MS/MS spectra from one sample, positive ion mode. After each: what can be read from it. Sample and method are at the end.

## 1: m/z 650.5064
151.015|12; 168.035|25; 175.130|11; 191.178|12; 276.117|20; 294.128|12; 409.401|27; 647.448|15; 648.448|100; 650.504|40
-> No confident match or formula. RT = 901 s

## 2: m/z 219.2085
95.085|14 <C7H11+>; 107.087|15 <C8H11+>; 109.101|28 <C8H13+>; 121.103|12 <C9H13+ (loss of C7H14)>; 123.117|22 <C9H15+ (loss of C7H12)>; 135.118|33 <C10H15+ (loss of C6H12)>; 149.131|35 <C11H17+ (loss of C5H10)>; 163.147|41 <C12H19+ (loss of C4H8)>; 201.167|8; 219.209|100 <C16H27+ (precursor)>
-> Composition C16H27+; not identified further. RT = 926 s

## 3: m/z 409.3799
109.102|23 <C8H13+>; 123.118|17 <C9H15+>; 137.132|23 <C10H17+>; 149.132|21 <C11H17+>; 163.147|16 <C12H19+>; 191.178|34 <C14H23+>; 203.177|18; 205.193|28 <C15H25+>; 217.193|19 <C16H25+>; 409.381|100 <C30H49+ (precursor)>
-> Composition C30H49+; not identified further. RT = 957 s

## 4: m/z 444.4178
81.072|63; 95.086|58 <C7H11+>; 109.102|100 <C8H13+>; 123.117|53 <C9H15+>; 135.116|54 <C10H15+>; 137.133|62 <C10H17+>; 149.132|57 <C11H17+>; 203.179|64 <C15H23+>; 259.241|84 <C19H31+>; 409.381|87 <C30H49+ (loss of H2O + NH3)>
-> Likely formula C30H50O ([M+NH4]+, ion C30H54NO+). RT = 906 s.
Candidates, with the chance of each: 2,3-Oxidosqualene, CC(C)=CCCC(C)=CCCC(C)=CCCC=C(C)CCC=C(C)CCC1OC1(C)C as [M+NH4]+, p=18%; C=CC(C)(O)CCC=C(C)CCC=C(C)CCC=C(C)CCC=C(C)CCC=C(C)C as [M+NH4]+, p=4%; 12-hydroxysqualene, CC(C)=CCCC(C)=CCCC(C)=CCC(O)C=C(C)CCC=C(C)CCC=C(C)C as [M+NH4]+, p=3%; CC(C)=CCCC(C)(O)C1CCC2(C)C1CCC1C3(C)CCC(N)C(C)(C)C3CCC12C as [M+H]+, p=3%; something else, p=72%

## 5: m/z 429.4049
95.085|31 <C7H11+>; 109.100|47 <C8H13+>; 137.132|27 <C10H17+>; 149.134|43 <C11H17+>; 163.148|24 <C12H19+>; 191.178|32 <C14H23+>; 205.193|46 <C15H25+>; 219.211|49 <C16H27+>; 427.391|23; 429.406|100 <C30H53O+ (precursor)>
-> Likely formula C30H52O ([M+H]+, ion C30H53O+). RT = 954 s.
Candidates for C30H52O [M+H]+, with the chance of each: Diplopterol, CC(C)(O)C1CCC2(C)C1CCC1(C)C2CCC2C3(C)CCCC(C)(C)C3CCC21C, p=5%; Epifriedelanol, CC1C(O)CCC2C1(C)CCC1C2(C)CCC2(C)C3CC(C)(C)CCC3(C)CCC12C, p=5%; CC1CCC2(C)CCC3(C)C(CCC4C5(C)C(O)CCC(C)(C)C5CCC43C)C2C1C, p=4%; moretan-29-ol, CC(CO)C1CCC2(C)C1CCC1(C)C2CCC2C3(C)CCCC(C)(C)C3CCC21C, p=4%; Tetrahymanol, CC1(C)CCCC2(C)C1CCC1(C)C2CCC2C3(C)CCC(O)C(C)(C)C3CCC21C, p=3%; something else, p=79%

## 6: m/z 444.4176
81.072|62 <C6H9+>; 95.087|65 <C7H11+>; 109.101|91 <C8H13+>; 123.117|54 <C9H15+>; 137.132|70 <C10H17+>; 149.132|54 <C11H17+>; 163.147|54 <C12H19+>; 203.178|64 <C15H23+>; 259.239|85 <C19H31+>; 409.381|100 <C30H49+ (loss of H2O + NH3)>
-> Likely formula C30H50O ([M+NH4]+, ion C30H54NO+). RT = 904 s.
Candidates, with the chance of each: 2,3-Oxidosqualene, CC(C)=CCCC(C)=CCCC(C)=CCCC=C(C)CCC=C(C)CCC1OC1(C)C as [M+NH4]+, p=18%; C=CC(C)(O)CCC=C(C)CCC=C(C)CCC=C(C)CCC=C(C)CCC=C(C)C as [M+NH4]+, p=4%; 12-hydroxysqualene, CC(C)=CCCC(C)=CCCC(C)=CCC(O)C=C(C)CCC=C(C)CCC=C(C)C as [M+NH4]+, p=3%; CC(C)=CCCC(C)(O)C1CCC2(C)C1CCC1C3(C)CCC(N)C(C)(C)C3CCC12C as [M+H]+, p=3%; something else, p=72%

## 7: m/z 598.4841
149.131|10 <C11H17+>; 191.179|100 <C14H23+>; 192.183|17; 203.178|13 <C15H23+>; 217.194|22 <C16H25+>; 235.203|8 <C16H27O+>; 409.380|8 <C30H49+>; 425.378|84 <C30H49O+>; 426.380|27; 443.389|19 <C30H51O2+>
-> Likely formula C38H60O4 ([M+NH4]+, ion C38H64NO4+). RT = 965 s

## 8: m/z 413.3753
95.086|15 <C7H11+>; 109.101|20 <C8H13+>; 149.132|31 <C11H17+>; 163.147|16 <C12H19+>; 177.163|37 <C13H21+>; 191.179|20 <C14H23+>; 203.179|14 <C15H23+>; 205.194|31 <C15H25+>; 395.366|18 <C29H47+ (loss of H2O)>; 413.377|100 <C29H49O+ (precursor)>
-> Composition C29H49O+; not identified further. RT = 953 s

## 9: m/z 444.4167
81.072|66; 95.086|66 <C7H11+>; 109.101|100 <C8H13+>; 123.116|56 <C9H15+>; 137.131|70 <C10H17+>; 149.132|73 <C11H17+>; 163.147|50 <C12H19+>; 203.178|69 <C15H23+>; 259.240|90 <C19H31+>; 409.382|95 <C30H49+ (loss of H2O + NH3)>
-> Likely formula C30H50O ([M+NH4]+, ion C30H54NO+). RT = 903 s.
Candidates, with the chance of each: 2,3-Oxidosqualene, CC(C)=CCCC(C)=CCCC(C)=CCCC=C(C)CCC=C(C)CCC1OC1(C)C as [M+NH4]+, p=18%; C=CC(C)(O)CCC=C(C)CCC=C(C)CCC=C(C)CCC=C(C)CCC=C(C)C as [M+NH4]+, p=4%; 12-hydroxysqualene, CC(C)=CCCC(C)=CCCC(C)=CCC(O)C=C(C)CCC=C(C)CCC=C(C)C as [M+NH4]+, p=3%; CC(C)=CCCC(C)(O)C1CCC2(C)C1CCC1C3(C)CCC(N)C(C)(C)C3CCC12C as [M+H]+, p=3%; something else, p=72%

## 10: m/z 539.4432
109.101|32 <C8H13+>; 135.117|29 <C10H15+>; 149.132|45 <C11H17+>; 163.147|32 <C12H19+>; 175.147|37 <C13H19+>; 177.163|84 <C13H21+>; 191.178|32 <C14H23+>; 285.255|39 <C21H33+>; 427.392|100 <C30H51O+>; 428.396|37
-> Tentative composition C36H59O3+. RT = 939 s

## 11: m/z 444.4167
81.071|52 <C6H9+>; 95.086|100 <C7H11+>; 109.101|80 <C8H13+>; 121.101|53 <C9H13+>; 123.117|65 <C9H15+>; 135.116|69 <C10H15+>; 149.132|57 <C11H17+>; 177.162|63 <C13H21+>; 191.177|68; 205.194|47 <C15H25+>
-> Composition C30H54NO+; not identified further. Likely class: Prenol lipids. RT = 900 s

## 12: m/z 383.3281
127.111|20 <C8H15O+>; 147.117|16 <C11H15+>; 149.131|16 <C11H17+>; 161.132|45 <C12H17+>; 175.147|51 <C13H19+>; 191.178|54 <C14H23+>; 201.162|15 <C15H21+>; 203.180|15 <C15H23+>; 365.320|22 <C27H41+ (loss of H2O)>; 383.330|100 <C27H43O+ (precursor)>
-> Composition C27H43O+; not identified further. RT = 922 s

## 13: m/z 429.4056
95.087|26 <C7H11+>; 109.102|36 <C8H13+>; 123.116|25 <C9H15+>; 149.132|36 <C11H17+>; 163.148|30 <C12H19+>; 191.179|37 <C14H23+>; 205.194|37 <C15H25+>; 219.210|53 <C16H27+>; 409.382|26; 429.409|100 <C30H53O+ (precursor)>
-> Likely formula C30H52O ([M+H]+, ion C30H53O+). RT = 961 s.
Candidates for C30H52O [M+H]+, with the chance of each: Diplopterol, CC(C)(O)C1CCC2(C)C1CCC1(C)C2CCC2C3(C)CCCC(C)(C)C3CCC21C, p=5%; Epifriedelanol, CC1C(O)CCC2C1(C)CCC1C2(C)CCC2(C)C3CC(C)(C)CCC3(C)CCC12C, p=5%; CC1CCC2(C)CCC3(C)C(CCC4C5(C)C(O)CCC(C)(C)C5CCC43C)C2C1C, p=4%; moretan-29-ol, CC(CO)C1CCC2(C)C1CCC1(C)C2CCC2C3(C)CCCC(C)(C)C3CCC21C, p=4%; Tetrahymanol, CC1(C)CCCC2(C)C1CCC1(C)C2CCC2C3(C)CCC(O)C(C)(C)C3CCC21C, p=3%; something else, p=79%

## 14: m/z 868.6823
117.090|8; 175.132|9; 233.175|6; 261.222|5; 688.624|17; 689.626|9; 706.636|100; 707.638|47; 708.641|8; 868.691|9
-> Unassigned. RT = 950 s

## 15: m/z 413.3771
109.102|16 <C8H13+>; 123.117|16 <C9H15+>; 149.132|26 <C11H17+>; 163.148|51 <C12H19+>; 177.163|16 <C13H21+>; 219.210|36 <C16H27+>; 233.225|14 <C17H29+>; 271.241|19 <C20H31+>; 395.367|29 <C29H47+ (loss of H2O)>; 413.378|100 <C29H49O+ (precursor)>
-> Composition C29H49O+; not identified further. RT = 928 s

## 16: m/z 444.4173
81.072|71; 95.086|57 <C7H11+>; 109.101|99 <C8H13+>; 123.116|57 <C9H15+>; 137.131|59 <C10H17+>; 149.131|55 <C11H17+>; 163.146|60 <C12H19+>; 203.177|72 <C15H23+>; 259.241|82 <C19H31+>; 409.381|100 <C30H49+ (loss of H2O + NH3)>
-> Likely formula C30H50O ([M+NH4]+, ion C30H54NO+). RT = 906 s.
Candidates, with the chance of each: 2,3-Oxidosqualene, CC(C)=CCCC(C)=CCCC(C)=CCCC=C(C)CCC=C(C)CCC1OC1(C)C as [M+NH4]+, p=18%; C=CC(C)(O)CCC=C(C)CCC=C(C)CCC=C(C)CCC=C(C)CCC=C(C)C as [M+NH4]+, p=4%; 12-hydroxysqualene, CC(C)=CCCC(C)=CCCC(C)=CCC(O)C=C(C)CCC=C(C)CCC=C(C)C as [M+NH4]+, p=3%; CC(C)=CCCC(C)(O)C1CCC2(C)C1CCC1C3(C)CCC(N)C(C)(C)C3CCC12C as [M+H]+, p=3%; something else, p=72%

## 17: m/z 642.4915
163.074|5 <C10H11O2+>; 181.048|16 <C9H9O4+>; 207.064|5 <C11H11O4+>; 209.079|13 <C11H13O4+>; 253.069|100 <C12H13O6+>; 254.072|14; 271.080|27 <C12H15O7+>; 383.205|15; 495.333|6
-> Likely formula C36H64O8 ([M+NH4]+, ion C36H68NO8+). RT = 900 s

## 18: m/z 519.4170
149.131|16 <C11H17+>; 175.148|32 <C13H19+>; 177.162|83 <C13H21+>; 191.177|16; 217.193|17; 229.193|18; 231.210|38 <C17H27+>; 407.366|100; 408.368|23; 519.420|42 <C31H55N2O4+ (precursor)>
-> Composition C31H55N2O4+; not identified further. This ion alone may not settle the call. RT = 932 s

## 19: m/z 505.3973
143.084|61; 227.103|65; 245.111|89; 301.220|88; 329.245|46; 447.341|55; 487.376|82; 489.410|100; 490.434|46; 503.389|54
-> No confident match or formula. RT = 914 s

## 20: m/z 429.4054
95.086|22 <C7H11+>; 109.102|41 <C8H13+>; 123.117|30 <C9H15+>; 149.132|44 <C11H17+>; 163.148|37 <C12H19+>; 191.179|51 <C14H23+>; 205.193|46 <C15H25+>; 219.210|55 <C16H27+>; 427.396|28; 429.408|100 <C30H53O+ (precursor)>
-> Likely formula C30H52O ([M+H]+, ion C30H53O+). RT = 960 s.
Candidates for C30H52O [M+H]+, with the chance of each: Diplopterol, CC(C)(O)C1CCC2(C)C1CCC1(C)C2CCC2C3(C)CCCC(C)(C)C3CCC21C, p=5%; Epifriedelanol, CC1C(O)CCC2C1(C)CCC1C2(C)CCC2(C)C3CC(C)(C)CCC3(C)CCC12C, p=5%; CC1CCC2(C)CCC3(C)C(CCC4C5(C)C(O)CCC(C)(C)C5CCC43C)C2C1C, p=4%; moretan-29-ol, CC(CO)C1CCC2(C)C1CCC1(C)C2CCC2C3(C)CCCC(C)(C)C3CCC21C, p=4%; Tetrahymanol, CC1(C)CCCC2(C)C1CCC1(C)C2CCC2C3(C)CCC(O)C(C)(C)C3CCC21C, p=3%; something else, p=79%

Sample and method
Source given for the study: eudicotyledons
Instrument: Maxis II q-TOF
Preparation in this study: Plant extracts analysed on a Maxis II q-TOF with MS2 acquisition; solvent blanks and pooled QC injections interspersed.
Run details: material: main branch
Title: Various plant parts
